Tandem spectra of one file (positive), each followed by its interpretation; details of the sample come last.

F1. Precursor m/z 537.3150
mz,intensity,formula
128.030,1,C3H7NNaO3+
262.141,4,
280.151,30,
281.155,4,
450.284,6,
451.288,1,
519.302,7,C26H44N2NaO7+ (loss of H2O)
520.309,2,
537.315,100,C26H46N2NaO8+ precursor
Call: The ion is C26H46N2NaO8+. Likely class: Macrolides and analogues. Estimated probability 0.99. Eluted at 405 s.

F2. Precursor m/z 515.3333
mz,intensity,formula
106.049,33,C3H8NO3+
130.050,3,
135.115,10,C10H15+
153.127,36,C10H17O+
154.130,4,
194.154,9,C12H20NO+
212.165,30,C12H22NO2+
213.168,3,
222.148,4,
230.174,8,C12H24NO3+
240.159,100,C13H22NO3+
241.162,15,
258.169,30,C13H24NO4+
259.174,6,
276.181,8,C13H26NO5+
410.290,4,
497.323,6,C26H45N2O7+ (loss of H2O)
515.331,5,C26H47N2O8+ precursor
Call: The ion is C26H47N2O8+. Estimated probability 1.00. Eluted at 405 s.

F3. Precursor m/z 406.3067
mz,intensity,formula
96.067,11,
109.075,47,C6H9N2+
126.102,22,C6H12N3+
153.065,28,C7H9N2O2+
170.092,16,C7H12N3O2+
171.097,5,
362.317,32,C22H40N3O+ (loss of CO2)
363.326,7,
406.307,100,C23H40N3O3+ precursor
Call: Likely formula C23H39N3O3 ([M+H]+, ion C23H40N3O3+). Likely class: Carboxylic acids and derivatives. Estimated probability 0.97. Eluted at 383 s.

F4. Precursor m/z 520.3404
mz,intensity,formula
86.096,4,C5H12N+
104.106,22,C5H14NO+
124.998,8,C2H6O4P+
184.073,100,
185.077,5,
502.329,4,
520.339,18,C26H51NO7P+ precursor
Call: Fragments are those of a lysophosphatidylcholine. Mass fits LPC 18:2, C26H50NO7P, as [M+H]+. Double-bond position and branching are not determined. Eluted at 408 s.

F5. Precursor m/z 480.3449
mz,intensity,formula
86.096,10,C5H12N+
104.107,43,C5H14NO+
125.000,39,C2H6O4P+
143.011,3,
181.025,30,C5H10O5P+
184.072,73,C5H15NO4P+
185.073,5,
186.076,3,
240.099,26,
241.100,3,
480.345,100,C24H51NO6P+ precursor
Call: The ion is C24H51NO6P+. Estimated probability 1.00. Eluted at 431 s.

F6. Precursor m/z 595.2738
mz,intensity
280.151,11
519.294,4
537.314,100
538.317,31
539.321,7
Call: Not annotated. Eluted at 406 s.

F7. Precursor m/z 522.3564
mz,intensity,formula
86.096,3,
104.106,18,C5H14NO+
124.998,9,C2H6O4P+
184.073,100,C5H15NO4P+
185.077,5,
258.107,3,
339.288,5,C21H39O3+
504.346,5,C26H51NO6P+ (loss of H2O)
522.357,17,C26H53NO7P+ precursor
Call: Fragments are those of a lysophosphatidylcholine. Mass fits LPC 18:1, C26H52NO7P, as [M+H]+. Eluted at 431 s.

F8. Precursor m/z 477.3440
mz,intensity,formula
109.076,9,C6H9N2+
126.101,9,C6H12N3+
150.101,3,C8H12N3+
153.064,12,C7H9N2O2+
168.114,2,
170.092,45,C7H12N3O2+
171.097,3,
180.111,6,C9H14N3O+
197.138,16,C9H17N4O+
212.103,3,
224.103,9,
241.129,73,C10H17N4O3+
242.132,9,
359.214,3,
433.353,6,C25H45N4O2+ (loss of CO2)
477.344,100,C26H45N4O4+ precursor
Call: Likely formula C26H44N4O4 ([M+H]+, ion C26H45N4O4+). Estimated probability 0.94. Eluted at 377 s.
Structure candidates for C26H44N4O4 [M+H]+, most likely first: CCCCCCC=CCCCCCCCC(=O)NCCC(=O)NC(Cc1cncn1C)C(=O)O (in silico) 0.22; not listed 0.78

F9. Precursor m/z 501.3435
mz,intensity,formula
109.075,10,C6H9N2+
124.085,4,C6H10N3+
126.102,3,C6H12N3+
153.065,9,C7H9N2O2+
168.112,5,C8H14N3O+
170.092,45,C7H12N3O2+
180.113,4,C9H14N3O+
197.139,13,C9H17N4O+
224.106,10,C15H14NO+
241.129,70,C10H17N4O3+
242.128,4,C14H16N3O+
457.358,7,
458.358,3,
501.342,100,C28H45N4O4+ precursor
Call: Likely formula C28H44N4O4 ([M+H]+, ion C28H45N4O4+). Estimated probability 0.97. Eluted at 372 s.
Structure candidates for C28H44N4O4 [M+H]+, most likely first: CCC=CCC=CCC=CCCCCCCCC(=O)NCCC(=O)NC(Cc1cncn1C)C(=O)O (in silico) 0.23; not listed 0.77

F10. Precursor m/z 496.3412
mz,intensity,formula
86.097,6,C5H12N+
104.107,24,C5H14NO+
124.999,5,C2H6O4P+
184.073,100,
185.076,5,
258.111,5,
313.272,3,
478.330,5,C24H49NO6P+ (loss of H2O)
496.339,16,C24H51NO7P+ precursor
Call: lysophosphatidylcholine; LPC 16:0; C24H50NO7P; [M+H]+. Eluted at 420 s.

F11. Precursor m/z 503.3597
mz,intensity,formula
109.076,7,C6H9N2+
124.086,4,C6H10N3+
126.101,8,C6H12N3+
153.065,10,C7H9N2O2+
168.112,3,
170.092,40,C7H12N3O2+
171.092,4,
180.115,6,
197.140,18,C9H17N4O+
198.141,3,
224.101,12,C10H14N3O3+
241.129,75,C10H17N4O3+
242.131,8,
459.369,7,C27H47N4O2+ (loss of CO2)
503.360,100,C28H47N4O4+ precursor
Call: Likely formula C28H46N4O4 ([M+H]+, ion C28H47N4O4+). Estimated probability 0.94. Eluted at 390 s.
Structure candidates for C28H46N4O4 [M+H]+, most likely first: CCCCCC=CCC=CCCCCCCCC(=O)NCCC(=O)NC(Cc1cncn1C)C(=O)O (in silico) 0.22; not listed 0.78

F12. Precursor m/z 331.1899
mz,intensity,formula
149.058,12,C9H9O2+
173.060,28,C11H9O2+
187.075,11,C12H11O2+
191.106,21,C12H15O2+
197.095,21,C14H13O+
200.082,8,
203.106,10,C13H15O2+
205.122,8,C13H17O2+
211.110,8,C15H15O+
215.106,100,C14H15O2+
216.110,13,
217.120,8,C14H17O2+
225.126,29,C16H17O+
229.123,16,C15H17O2+
242.130,9,
243.136,19,C16H19O2+ (loss of C4H8O2)
267.172,19,C19H23O+ (loss of CH2O2 + H2O)
285.185,37,C19H25O2+ (loss of CH2O2)
Call: carnosol, C20H26O4, [M+H]+, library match (level 2). SMILES c12cc(C(C)C)c(O)c(O)c1C13CCCC(C)(C)C1CC2OC3=O. Eluted at 397 s.

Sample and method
Source given for the study: food metagenome
Instrument: maXis
Sample metadata: extract: ethanol-water (19:1); material: ground meat; method: C18 RP-UHPLC, positive ESI, maXis Impact; strain: Empire brand, raised without antibiotics
Data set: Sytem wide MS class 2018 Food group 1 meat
